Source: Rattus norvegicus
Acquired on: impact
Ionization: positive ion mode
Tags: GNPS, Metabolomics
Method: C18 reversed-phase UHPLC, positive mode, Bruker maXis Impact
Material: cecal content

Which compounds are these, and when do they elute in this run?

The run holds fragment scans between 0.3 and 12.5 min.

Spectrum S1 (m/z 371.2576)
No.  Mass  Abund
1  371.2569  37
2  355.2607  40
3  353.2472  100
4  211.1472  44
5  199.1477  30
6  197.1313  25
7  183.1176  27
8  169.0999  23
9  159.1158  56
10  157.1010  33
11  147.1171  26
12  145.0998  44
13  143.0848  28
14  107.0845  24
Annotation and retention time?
Composition C24H35O3+; not identified further. Class: Steroids and steroid derivatives. Retention time: 5.0 min.
Annotated peaks: 107.0845 C8H11+; 143.0848 C11H11+; 145.0998 C11H13+; 147.1171 C11H15+; 157.1010 C12H13+; 159.1158 C12H15+; 169.0999 C13H13+; 197.1313 C15H17+; 199.1477 C15H19+; 211.1472 C16H19+; 353.2472 C24H33O2+ (H2O lost); 371.2569 C24H35O3+ precursor

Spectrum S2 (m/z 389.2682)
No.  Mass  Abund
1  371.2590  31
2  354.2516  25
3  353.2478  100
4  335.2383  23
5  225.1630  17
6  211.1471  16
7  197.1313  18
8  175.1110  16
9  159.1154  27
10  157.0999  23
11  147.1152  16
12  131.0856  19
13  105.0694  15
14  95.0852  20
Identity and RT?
3alpha,6beta,7beta,12alpha-Tetrahydroxy-5beta-cholan-24-oic Acid, C24H40O6, [M+H-2H2O]+, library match (level 2). SMILES CC(CCC(=O)O)C1CCC2C3C(O)C(O)C4CC(O)CCC4(C)C3CC(O)C12C. Retention time: 5.0 min.
Annotated peaks: 95.0852 C7H11+; 105.0694 C8H9+; 131.0856 C10H11+; 157.0999 C12H13+; 159.1154 C12H15+; 175.1110 C12H15O+; 197.1313 C15H17+; 211.1471 C16H19+; 225.1630 C17H21+; 353.2478 C24H33O2+ (2 H2O lost)

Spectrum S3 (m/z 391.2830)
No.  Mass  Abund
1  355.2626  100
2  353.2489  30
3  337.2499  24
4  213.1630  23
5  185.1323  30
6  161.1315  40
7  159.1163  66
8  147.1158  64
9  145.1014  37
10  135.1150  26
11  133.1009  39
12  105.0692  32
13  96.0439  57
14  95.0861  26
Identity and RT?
Composition C24H39O4+; not identified further. Retention time: 5.4 min.
Annotated peaks: 95.0861 C7H11+; 105.0692 C8H9+; 133.1009 C10H13+; 145.1014 C11H13+; 147.1158 C11H15+; 159.1163 C12H15+; 161.1315 C12H17+; 185.1323 C14H17+; 213.1630 C16H21+; 337.2499 C24H33O+ (3 H2O lost); 355.2626 C24H35O2+ (2 H2O lost)

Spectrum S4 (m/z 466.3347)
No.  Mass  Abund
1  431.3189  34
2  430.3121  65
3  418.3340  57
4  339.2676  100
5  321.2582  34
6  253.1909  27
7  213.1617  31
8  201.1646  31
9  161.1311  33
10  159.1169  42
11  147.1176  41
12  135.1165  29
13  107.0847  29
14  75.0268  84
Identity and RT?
C27H48NO3S+; most likely C27H47NO3S as [M+H]+. No structure assigned. Retention time: 6.2 min.
Annotated peaks: 75.0268 C3H7S+; 107.0847 C8H11+; 135.1165 C10H15+; 159.1169 C12H15+; 161.1311 C12H17+; 339.2676 C24H35O+; 430.3121 C27H44NOS+ (2 H2O lost); 431.3189 C27H45NOS+•

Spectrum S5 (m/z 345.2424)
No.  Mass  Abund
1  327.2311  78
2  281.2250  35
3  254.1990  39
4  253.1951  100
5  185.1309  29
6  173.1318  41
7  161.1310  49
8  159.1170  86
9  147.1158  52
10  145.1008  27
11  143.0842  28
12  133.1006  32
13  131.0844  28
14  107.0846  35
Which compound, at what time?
Level 3: related to the [M+H-H2O]+ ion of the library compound, CC1(C(=O)O)CCCC2(C)C1CCC13CC(CCC21)C1(CO)OC31, with +C2H4 (+28.0313 Da). That gives C22H33O3+. The link is tentative. Retention time: 5.0 min.
Annotated peaks: 107.0846 C8H11+; 131.0844 C10H11+; 133.1006 C10H13+; 143.0842 C11H11+; 145.1008 C11H13+; 147.1158 C11H15+; 159.1170 C12H15+; 161.1310 C12H17+; 173.1318 C13H17+; 185.1309 C14H17+; 253.1951 C19H25+ (C3H8O3 lost); 281.2250 C21H29+ (CH2O2 + H2O lost); 327.2311 C22H31O2+ (H2O lost)

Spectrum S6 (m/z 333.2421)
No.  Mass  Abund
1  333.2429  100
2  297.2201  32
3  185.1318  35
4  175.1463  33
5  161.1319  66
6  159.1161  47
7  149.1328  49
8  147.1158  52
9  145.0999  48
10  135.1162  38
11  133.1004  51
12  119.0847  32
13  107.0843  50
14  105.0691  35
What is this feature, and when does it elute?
C21H33O3+; most likely C21H32O3 as [M+H]+. No structure assigned. Retention time: 5.3 min.
Structure candidates for C21H32O3 [M+H]+, most likely first: 0.10 CC12CCC3C(CCC4CC(O)CCC43C)C1CC=C2C(=O)CO (in silico); 0.07 Alfaxalone, CC(=O)C1CCC2C3CCC4CC(O)CCC4(C)C3C(=O)CC12C; 0.06 CC(=O)C1=CC(O)C2C3CCC4CC(O)CCC4(C)C3CCC12C; 0.04 CC(=O)C1CC2C3CCC4CC(O)CCC4(C)C3CCC2(C)C1=O; 0.03 CC(=O)C12OC1CC1C3CCC4CC(O)CCC4(C)C3CCC12C; 0.70 not listed
Annotated peaks: 105.0691 C8H9+; 107.0843 C8H11+; 119.0847 C9H11+; 133.1004 C10H13+; 135.1162 C10H15+; 145.0999 C11H13+; 147.1158 C11H15+; 149.1328 C11H17+; 159.1161 C12H15+; 161.1319 C12H17+; 185.1318 C14H17+; 297.2201 C21H29O+ (2 H2O lost); 333.2429 C21H33O3+ precursor

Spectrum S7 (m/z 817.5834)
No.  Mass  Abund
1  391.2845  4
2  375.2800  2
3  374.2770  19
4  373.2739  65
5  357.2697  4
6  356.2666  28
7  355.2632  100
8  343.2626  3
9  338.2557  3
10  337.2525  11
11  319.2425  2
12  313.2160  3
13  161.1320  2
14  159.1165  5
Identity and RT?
Composition C48H81O10+; not identified further. Class: Steroids and steroid derivatives. Retention time: 5.5 min.
Structure candidates for C24H40O5 [2M+H]+, most likely first: 0.30 cholic acid, CC(CCC(=O)O)C1CCC2C3C(O)CC4CC(O)CCC4(C)C3CC(O)C12C; 0.70 not listed
Annotated peaks: 159.1165 C12H15+; 337.2525 C24H33O+; 355.2632 C24H35O2+; 373.2739 C24H37O3+

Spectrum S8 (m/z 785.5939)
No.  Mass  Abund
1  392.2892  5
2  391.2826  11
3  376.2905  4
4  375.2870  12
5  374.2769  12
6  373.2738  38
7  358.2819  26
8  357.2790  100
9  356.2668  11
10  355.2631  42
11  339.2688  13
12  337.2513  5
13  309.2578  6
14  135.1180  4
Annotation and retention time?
Composition C48H81O8+; not identified further. Class: Steroids and steroid derivatives. Retention time: 6.4 min.
Structure candidates for C24H40O4 [2M+H]+, most likely first: 0.30 Deoxycholic acid, CC(CCC(=O)O)C1CCC2C3CCC4CC(O)CCC4(C)C3CC(O)C12C; 0.13 ChenoDeoxyCholic acid, CC(CCC(=O)O)C1CCC2C3C(O)CC4CC(O)CCC4(C)C3CCC12C; 0.05 Hyodeoxycholic acid, CC(CCC(=O)O)C1CCC2C3CC(O)C4CC(O)CCC4(C)C3CCC12C; 0.04 CC(CCC(=O)O)C1CCC2C3CCC4CC(O)CCC4(C)C3C(O)CC12C; 0.03 1beta,3alpha-Dihydroxy-5beta-cholan-24-oic Acid, CC(CCC(=O)O)C1CCC2C3CCC4CC(O)CC(O)C4(C)C3CCC12C; 0.45 not listed
Annotated peaks: 309.2578 C23H33+; 337.2513 C24H33O+; 339.2688 C24H35O+; 355.2631 C24H35O2+; 357.2790 C24H37O2+; 373.2738 C24H37O3+; 375.2870 C24H39O3+; 391.2826 C24H39O4+

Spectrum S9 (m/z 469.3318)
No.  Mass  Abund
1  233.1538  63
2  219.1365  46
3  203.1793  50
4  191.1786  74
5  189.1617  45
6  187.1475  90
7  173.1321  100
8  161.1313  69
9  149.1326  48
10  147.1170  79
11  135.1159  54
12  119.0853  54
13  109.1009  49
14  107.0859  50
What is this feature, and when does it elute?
Level 3: related to the [M+H-H2O]+ ion of 3-O-acetyl-11-hydroxy-beta-boswellic acid, CC(=O)OC1CCC2(C)C(CCC3(C)C2C(O)C=C2C4C(C)C(C)CCC4(C)CCC23C)C1(C)C(=O)O, with -C2H4 (-28.0313 Da). That gives C30H45O4+. The link is tentative. Retention time: 6.3 min.
Annotated peaks: 107.0859 C8H11+; 109.1009 C8H13+; 119.0853 C9H11+; 135.1159 C10H15+; 147.1170 C11H15+; 149.1326 C11H17+; 161.1313 C12H17+; 173.1321 C13H17+; 187.1475 C14H19+; 191.1786 C14H23+; 203.1793 C15H23+; 219.1365 C14H19O2+; 233.1538 C15H21O2+

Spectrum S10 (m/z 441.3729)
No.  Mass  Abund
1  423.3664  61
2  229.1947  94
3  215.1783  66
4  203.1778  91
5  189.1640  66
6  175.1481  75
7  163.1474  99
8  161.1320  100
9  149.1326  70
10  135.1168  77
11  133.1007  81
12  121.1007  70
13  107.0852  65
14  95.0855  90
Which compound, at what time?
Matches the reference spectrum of Soyaspongenol C. Formula C30H48O2, ion [M+H]+, structure C1CC2(C)C(=CCC3C4(C)CCC(O)C(C)(CO)C4CCC32C)C2CC(C)(C)C=CC12C. Retention time: 7.8 min.
Annotated peaks: 95.0855 C7H11+; 107.0852 C8H11+; 121.1007 C9H13+; 133.1007 C10H13+; 135.1168 C10H15+; 149.1326 C11H17+; 161.1320 C12H17+; 163.1474 C12H19+; 175.1481 C13H19+; 189.1640 C14H21+; 203.1778 C15H23+; 215.1783 C16H23+; 229.1947 C17H25+

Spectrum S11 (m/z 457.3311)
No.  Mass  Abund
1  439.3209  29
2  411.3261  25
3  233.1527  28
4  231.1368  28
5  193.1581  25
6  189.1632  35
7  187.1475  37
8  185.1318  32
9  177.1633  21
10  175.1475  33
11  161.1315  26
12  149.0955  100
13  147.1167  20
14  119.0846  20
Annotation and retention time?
C29H45O4+; most likely C29H44O4 as [M+H]+. No structure assigned. Retention time: 6.9 min.
Structure candidates for C29H44O4 [M+H]+, most likely first: 0.11 30-Norhederagenin, C=C1CCC2(C(=O)O)CCC3(C)C(=CCC4C5(C)CCC(O)C(C)(CO)C5CCC43C)C2C1; 0.04 CC(C)=CCCC1=C2C(CC3(C)C2CC(O)C2C4(C)CCC(O)C(C)C4CCC23C)OC1=O; 0.85 not listed
Annotated peaks: 119.0846 C9H11+; 147.1167 C11H15+; 149.0955 C10H13O+; 161.1315 C12H17+; 175.1475 C13H19+; 177.1633 C13H21+; 185.1318 C14H17+; 187.1475 C14H19+; 189.1632 C14H21+; 193.1581 C13H21O+; 231.1368 C15H19O2+; 233.1527 C15H21O2+; 411.3261 C28H43O2+ (CH2O2 lost); 439.3209 C29H43O3+ (H2O lost)

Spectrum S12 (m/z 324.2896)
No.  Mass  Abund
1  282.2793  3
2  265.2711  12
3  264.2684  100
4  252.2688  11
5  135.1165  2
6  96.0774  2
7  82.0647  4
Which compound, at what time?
Composition C20H38NO2+; not identified further. Class: Sphingolipids. Retention time: 7.6 min.
Annotated peaks: 252.2688 C17H34N+ (C3H4O2 lost); 264.2684 C18H34N+ (C2H4O2 lost)

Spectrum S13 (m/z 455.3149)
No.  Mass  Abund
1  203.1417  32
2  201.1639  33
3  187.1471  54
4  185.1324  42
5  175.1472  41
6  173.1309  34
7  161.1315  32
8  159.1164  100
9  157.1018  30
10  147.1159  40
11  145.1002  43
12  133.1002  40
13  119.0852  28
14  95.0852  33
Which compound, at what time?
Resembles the [M+H-H2O]+ spectrum of Asiatic Acid (CC1CCC2(C(=O)O)CCC3(C)C(=CCC4C5(C)CC(O)C(O)C(C)(CO)C5CCC43C)C2C1C, m/z 471.3469); the precursor differs by -CH4. That gives C29H43O4+. The scaffold is a hypothesis. Retention time: 5.8 min.
Annotated peaks: 95.0852 C7H11+; 119.0852 C9H11+; 133.1002 C10H13+; 145.1002 C11H13+; 147.1159 C11H15+; 159.1164 C12H15+; 161.1315 C12H17+; 173.1309 C13H17+; 175.1472 C13H19+; 185.1324 C14H17+; 187.1471 C14H19+; 201.1639 C15H21+; 203.1417 C14H19O+

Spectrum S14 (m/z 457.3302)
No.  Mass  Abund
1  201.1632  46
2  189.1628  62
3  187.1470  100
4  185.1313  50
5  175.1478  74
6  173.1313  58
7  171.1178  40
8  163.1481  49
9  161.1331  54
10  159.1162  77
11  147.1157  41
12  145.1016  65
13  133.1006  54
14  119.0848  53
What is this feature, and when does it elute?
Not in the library, but it fragments like Dumortierigenin (CC1(C)CC(O)C23CC(OC2=O)C2(C)C(=CCC4C5(C)CCC(O)C(C)(C)C5CCC42C)C3C1) offset by -14.0157 = -CH2. Formula C29H44O4, [M+H]+. The link is tentative. Retention time: 5.9 min.
Annotated peaks: 119.0848 C9H11+; 133.1006 C10H13+; 145.1016 C11H13+; 147.1157 C11H15+; 159.1162 C12H15+; 163.1481 C12H19+; 173.1313 C13H17+; 175.1478 C13H19+; 185.1313 C14H17+; 187.1470 C14H19+; 189.1628 C14H21+; 201.1632 C15H21+

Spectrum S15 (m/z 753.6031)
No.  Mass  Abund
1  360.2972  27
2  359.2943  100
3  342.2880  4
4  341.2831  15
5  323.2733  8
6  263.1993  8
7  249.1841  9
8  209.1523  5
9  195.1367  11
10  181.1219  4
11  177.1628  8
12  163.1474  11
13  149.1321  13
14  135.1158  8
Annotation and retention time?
Composition C48H81O6+; not identified further. Class: Steroids and steroid derivatives. Retention time: 7.5 min.
Annotated peaks: 135.1158 C10H15+; 149.1321 C11H17+; 163.1474 C12H19+; 177.1628 C13H21+; 181.1219 C11H17O2+; 195.1367 C12H19O2+; 209.1523 C13H21O2+; 249.1841 C16H25O2+; 263.1993 C17H27O2+; 323.2733 C24H35+; 341.2831 C24H37O+; 359.2943 C24H39O2+

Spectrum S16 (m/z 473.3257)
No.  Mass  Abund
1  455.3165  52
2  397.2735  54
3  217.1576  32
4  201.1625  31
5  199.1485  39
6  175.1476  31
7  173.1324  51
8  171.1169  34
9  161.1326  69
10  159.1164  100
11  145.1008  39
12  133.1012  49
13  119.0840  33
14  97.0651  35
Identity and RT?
Composition C29H45O5+; not identified further. Retention time: 5.7 min.
Annotated peaks: 97.0651 C6H9O+; 133.1012 C10H13+; 145.1008 C11H13+; 159.1164 C12H15+; 161.1326 C12H17+; 171.1169 C13H15+; 173.1324 C13H17+; 175.1476 C13H19+; 201.1625 C15H21+; 217.1576 C15H21O+; 397.2735 C26H37O3+ (C3H8O2 lost)

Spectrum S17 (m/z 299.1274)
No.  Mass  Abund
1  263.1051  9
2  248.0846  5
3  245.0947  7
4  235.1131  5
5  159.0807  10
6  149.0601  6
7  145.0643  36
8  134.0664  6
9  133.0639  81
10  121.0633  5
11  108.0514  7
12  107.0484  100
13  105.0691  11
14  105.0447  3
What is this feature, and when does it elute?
Neutral formula C18H18O4 ([M+H]+); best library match Enterolactone, SMILES O1CC(Cc2cccc(O)c2)C(Cc2cccc(O)c2)C1=O. Retention time: 5.2 min.
Annotated peaks: 105.0691 C8H9+; 107.0484 C7H7O+ from *Cc1cccc(O)c1; 133.0639 C9H9O+; 145.0643 C10H9O+; 149.0601 C9H9O2+; 159.0807 C11H11O+; 245.0947 C18H13O+ (3 H2O lost); 263.1051 C18H15O2+ (2 H2O lost)

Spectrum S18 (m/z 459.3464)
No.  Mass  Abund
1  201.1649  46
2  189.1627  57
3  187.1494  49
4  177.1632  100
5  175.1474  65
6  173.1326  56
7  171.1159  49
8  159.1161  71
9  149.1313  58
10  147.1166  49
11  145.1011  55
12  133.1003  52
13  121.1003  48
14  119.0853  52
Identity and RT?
Composition C29H47O4+; not identified further. Class: Prenol lipids. Retention time: 6.3 min.
Annotated peaks: 119.0853 C9H11+; 121.1003 C9H13+; 133.1003 C10H13+; 145.1011 C11H13+; 147.1166 C11H15+; 149.1313 C11H17+; 159.1161 C12H15+; 171.1159 C13H15+; 173.1326 C13H17+; 175.1474 C13H19+; 177.1632 C13H21+; 189.1627 C14H21+

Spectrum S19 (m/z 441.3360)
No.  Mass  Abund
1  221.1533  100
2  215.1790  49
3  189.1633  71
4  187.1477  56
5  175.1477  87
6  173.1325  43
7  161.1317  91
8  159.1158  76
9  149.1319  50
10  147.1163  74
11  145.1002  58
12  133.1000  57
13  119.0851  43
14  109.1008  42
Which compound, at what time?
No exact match. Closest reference: 24-oxocholesterol (LMST01010133), CC(C)C(=O)CCC(C)C1CCC2C3CC=C4CC(O)CCC4(C)C3CCC12C ([M+H-H2O]+ 383.3308), shifted by +58.0055 (+C2H2O2). That gives C29H45O3+. The scaffold is a hypothesis. Retention time: 6.2 min.
Annotated peaks: 109.1008 C8H13+; 119.0851 C9H11+; 133.1000 C10H13+; 145.1002 C11H13+; 147.1163 C11H15+; 149.1319 C11H17+; 159.1158 C12H15+; 161.1317 C12H17+; 173.1325 C13H17+; 175.1477 C13H19+; 187.1477 C14H19+; 189.1633 C14H21+; 215.1790 C16H23+; 221.1533 C14H21O2+

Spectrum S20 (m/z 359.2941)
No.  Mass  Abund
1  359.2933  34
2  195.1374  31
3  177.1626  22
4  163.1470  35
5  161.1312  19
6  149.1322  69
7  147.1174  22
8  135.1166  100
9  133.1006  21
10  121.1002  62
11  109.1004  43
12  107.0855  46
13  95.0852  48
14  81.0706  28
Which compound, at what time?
Composition C24H39O2+; not identified further. Retention time: 7.5 min.
Annotated peaks: 95.0852 C7H11+; 107.0855 C8H11+; 109.1004 C8H13+; 121.1002 C9H13+; 133.1006 C10H13+; 135.1166 C10H15+; 149.1322 C11H17+; 161.1312 C12H17+; 163.1470 C12H19+; 177.1626 C13H21+; 195.1374 C12H19O2+; 359.2933 C24H39O2+ precursor

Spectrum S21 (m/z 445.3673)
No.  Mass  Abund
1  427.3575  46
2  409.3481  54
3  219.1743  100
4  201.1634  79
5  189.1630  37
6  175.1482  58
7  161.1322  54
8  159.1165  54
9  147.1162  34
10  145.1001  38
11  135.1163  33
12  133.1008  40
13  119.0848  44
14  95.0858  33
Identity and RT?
C29H49O3+; most likely C29H48O3 as [M+H]+. No structure assigned. Retention time: 6.7 min.
Annotated peaks: 95.0858 C7H11+; 119.0848 C9H11+; 133.1008 C10H13+; 135.1163 C10H15+; 145.1001 C11H13+; 147.1162 C11H15+; 159.1165 C12H15+; 161.1322 C12H17+; 175.1482 C13H19+; 189.1630 C14H21+; 201.1634 C15H21+; 219.1743 C15H23O+; 427.3575 C29H47O2+ (H2O lost)

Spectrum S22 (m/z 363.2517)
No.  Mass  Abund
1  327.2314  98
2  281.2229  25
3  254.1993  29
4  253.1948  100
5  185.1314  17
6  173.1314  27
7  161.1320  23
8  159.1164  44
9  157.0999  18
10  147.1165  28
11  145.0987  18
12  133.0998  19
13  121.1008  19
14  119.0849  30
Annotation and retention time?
C22H35O4+; most likely C22H34O4 as [M+H]+. No structure assigned. Retention time: 5.1 min.
Structure candidates, most likely first: 0.12 Dinorhyocholic acid, CC(C(=O)O)C1CCC2C3C(O)C(O)C4CC(O)CCC4(C)C3CCC12C as [M+H-H2O]+; 0.09 CC1C(=O)OC2CC3C4CCC5CC(O)C(O)CC5(C)C4CCC3(C)C21 as [M+H]+; 0.08 CC(C(=O)O)C1CCC2C3CCC4CC(O)CCC4(C)C3C(=O)CC12C as [M+H]+; 0.07 Dinoravicholic acid, CC(C(=O)O)C1C(O)CC2C3C(O)CC4CC(O)CCC4(C)C3CCC21C as [M+H-H2O]+; 0.64 not listed
Annotated peaks: 119.0849 C9H11+; 121.1008 C9H13+; 133.0998 C10H13+; 147.1165 C11H15+; 157.0999 C12H13+; 159.1164 C12H15+; 161.1320 C12H17+; 173.1314 C13H17+; 185.1314 C14H17+; 253.1948 C19H25+; 327.2314 C22H31O2+ (2 H2O lost)

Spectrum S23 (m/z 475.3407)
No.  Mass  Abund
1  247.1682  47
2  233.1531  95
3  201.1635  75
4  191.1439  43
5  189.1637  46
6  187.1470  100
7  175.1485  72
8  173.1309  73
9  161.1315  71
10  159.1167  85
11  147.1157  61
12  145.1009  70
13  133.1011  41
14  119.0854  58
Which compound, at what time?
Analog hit: ilexgeninA | CC1CCC2(C(=O)O)CCC3(C)C(=CCC4C5(C)CCC(O)C(C)(C(=O)O)C5CCC43C)C2C1(C)O | [M+H]+ | delta -27.9949 | -CO. That gives C29H46O5 ([M+H]+). The formula is firmer than the structure. Retention time: 5.9 min.
Annotated peaks: 119.0854 C9H11+; 133.1011 C10H13+; 145.1009 C11H13+; 147.1157 C11H15+; 159.1167 C12H15+; 161.1315 C12H17+; 173.1309 C13H17+; 175.1485 C13H19+; 187.1470 C14H19+; 189.1637 C14H21+; 201.1635 C15H21+; 247.1682 C16H23O2+

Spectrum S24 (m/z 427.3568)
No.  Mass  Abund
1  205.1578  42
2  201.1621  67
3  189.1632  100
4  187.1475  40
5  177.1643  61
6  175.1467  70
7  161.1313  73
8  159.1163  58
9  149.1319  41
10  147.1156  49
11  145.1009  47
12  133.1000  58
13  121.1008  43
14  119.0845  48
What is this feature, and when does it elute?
Composition C29H47O2+; not identified further. Retention time: 7.2 min.
Annotated peaks: 119.0845 C9H11+; 121.1008 C9H13+; 133.1000 C10H13+; 145.1009 C11H13+; 147.1156 C11H15+; 149.1319 C11H17+; 159.1163 C12H15+; 161.1313 C12H17+; 175.1467 C13H19+; 187.1475 C14H19+; 189.1632 C14H21+; 201.1621 C15H21+; 205.1578 C14H21O+

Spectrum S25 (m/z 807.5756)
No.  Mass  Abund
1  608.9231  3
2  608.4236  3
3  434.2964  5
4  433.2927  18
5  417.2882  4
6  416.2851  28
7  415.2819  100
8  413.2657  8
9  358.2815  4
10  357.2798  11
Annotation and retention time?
Composition C48H80NaO8+; not identified further. Retention time: 6.7 min.

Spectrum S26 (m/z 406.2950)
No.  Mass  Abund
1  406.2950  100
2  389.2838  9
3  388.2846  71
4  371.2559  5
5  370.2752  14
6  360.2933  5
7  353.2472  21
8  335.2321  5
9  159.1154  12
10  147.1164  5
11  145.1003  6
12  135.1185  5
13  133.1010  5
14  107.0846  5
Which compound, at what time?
C24H40NO4+; most likely C24H39NO4 as [M+H]+. No structure assigned. Retention time: 4.9 min.
Structure candidates for C24H39NO4 [M+H]+, most likely first: 0.13 CC(CCC(=O)O)C1CCC2C3C(=NO)CC4CC(O)CCC4(C)C3CCC12C; 0.10 CC(CCC(=O)O)C1CCC2C3NC(=O)CC4CC(O)CCC4(C)C3CCC12C; 0.06 CC(CCC(=O)O)C1CCC2C3CCC4CC(O)CCC4(C)C3CC(=O)NC12C; 0.06 CC(CCC(=O)O)C1CCC2C3C(N)C(=O)C4CC(O)CCC4(C)C3CCC12C (in silico); 0.04 CC(CCC(=O)O)C1CCC2C1(C)CCC1C3(C)CCC(O)CC3CC(=O)C12N; 0.61 not listed
Annotated peaks: 107.0846 C8H11+; 133.1010 C10H13+; 145.1003 C11H13+; 147.1164 C11H15+; 159.1154 C12H15+; 353.2472 C24H33O2+ (2 H2O + NH3 lost); 371.2559 C24H35O3+ (H2O + NH3 lost); 388.2846 C24H38NO3+ (H2O lost); 406.2950 C24H40NO4+ precursor

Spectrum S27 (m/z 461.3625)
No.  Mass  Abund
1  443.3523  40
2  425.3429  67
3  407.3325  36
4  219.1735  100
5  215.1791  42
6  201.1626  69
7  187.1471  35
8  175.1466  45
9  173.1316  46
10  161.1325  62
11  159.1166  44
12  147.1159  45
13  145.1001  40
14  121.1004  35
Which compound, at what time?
Composition C29H49O4+; not identified further. Retention time: 6.0 min.
Annotated peaks: 121.1004 C9H13+; 145.1001 C11H13+; 147.1159 C11H15+; 159.1166 C12H15+; 161.1325 C12H17+; 173.1316 C13H17+; 175.1466 C13H19+; 187.1471 C14H19+; 201.1626 C15H21+; 215.1791 C16H23+; 219.1735 C15H23O+; 443.3523 C29H47O3+ (H2O lost)

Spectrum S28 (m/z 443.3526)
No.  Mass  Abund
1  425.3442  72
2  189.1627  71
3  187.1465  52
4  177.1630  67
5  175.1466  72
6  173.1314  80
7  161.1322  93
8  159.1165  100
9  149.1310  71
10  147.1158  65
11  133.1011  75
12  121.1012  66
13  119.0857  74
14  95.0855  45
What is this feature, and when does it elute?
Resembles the [M+H]+ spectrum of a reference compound (C=C(C)C1CCC2(C(=O)O)CCC3(C)C(CCC4C5(C)CCC(=O)C(C)(C)C5C(O)CC43C)C12, m/z 471.3469); the precursor differs by -CO. So [M+H]+ of C29H46O3. The link is tentative. Retention time: 7.2 min.
Annotated peaks: 95.0855 C7H11+; 119.0857 C9H11+; 121.1012 C9H13+; 133.1011 C10H13+; 147.1158 C11H15+; 149.1310 C11H17+; 159.1165 C12H15+; 161.1322 C12H17+; 173.1314 C13H17+; 175.1466 C13H19+; 177.1630 C13H21+; 187.1465 C14H19+; 189.1627 C14H21+

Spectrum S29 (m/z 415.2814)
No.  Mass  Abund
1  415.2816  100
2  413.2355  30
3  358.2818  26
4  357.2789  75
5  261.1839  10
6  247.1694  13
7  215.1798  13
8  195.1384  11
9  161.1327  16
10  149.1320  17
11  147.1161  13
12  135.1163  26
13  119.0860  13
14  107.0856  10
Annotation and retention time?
[M+Na]+ of C24H40O4: ChenoDeoxyCholic acid, CC(CCC(=O)O)C1CCC2C3C(O)CC4CC(O)CCC4(C)C3CCC12C, or an isomer much like it. Class: Steroids and steroid derivatives. Retention time: 6.7 min.
Structure candidates for C24H40O4 [M+Na]+, most likely first: 0.30 Deoxycholic acid, CC(CCC(=O)O)C1CCC2C3CCC4CC(O)CCC4(C)C3CC(O)C12C; 0.06 ChenoDeoxyCholic acid, CC(CCC(=O)O)C1CCC2C3C(O)CC4CC(O)CCC4(C)C3CCC12C; 0.05 CC(CCC(=O)O)C1CCC2C3CCC4CC(O)CCC4(C)C3C(O)CC12C; 0.03 Hyodeoxycholic acid, CC(CCC(=O)O)C1CCC2C3CC(O)C4CC(O)CCC4(C)C3CCC12C; 0.56 not listed
Annotated peaks: 107.0856 C8H11+; 119.0860 C9H11+; 135.1163 C10H15+; 147.1161 C11H15+; 149.1320 C11H17+; 161.1327 C12H17+; 215.1798 C16H23+; 247.1694 C16H23O2+; 261.1839 C17H25O2+; 357.2789 C24H37O2+ (H3NaO2 lost); 415.2816 C24H40NaO4+ precursor
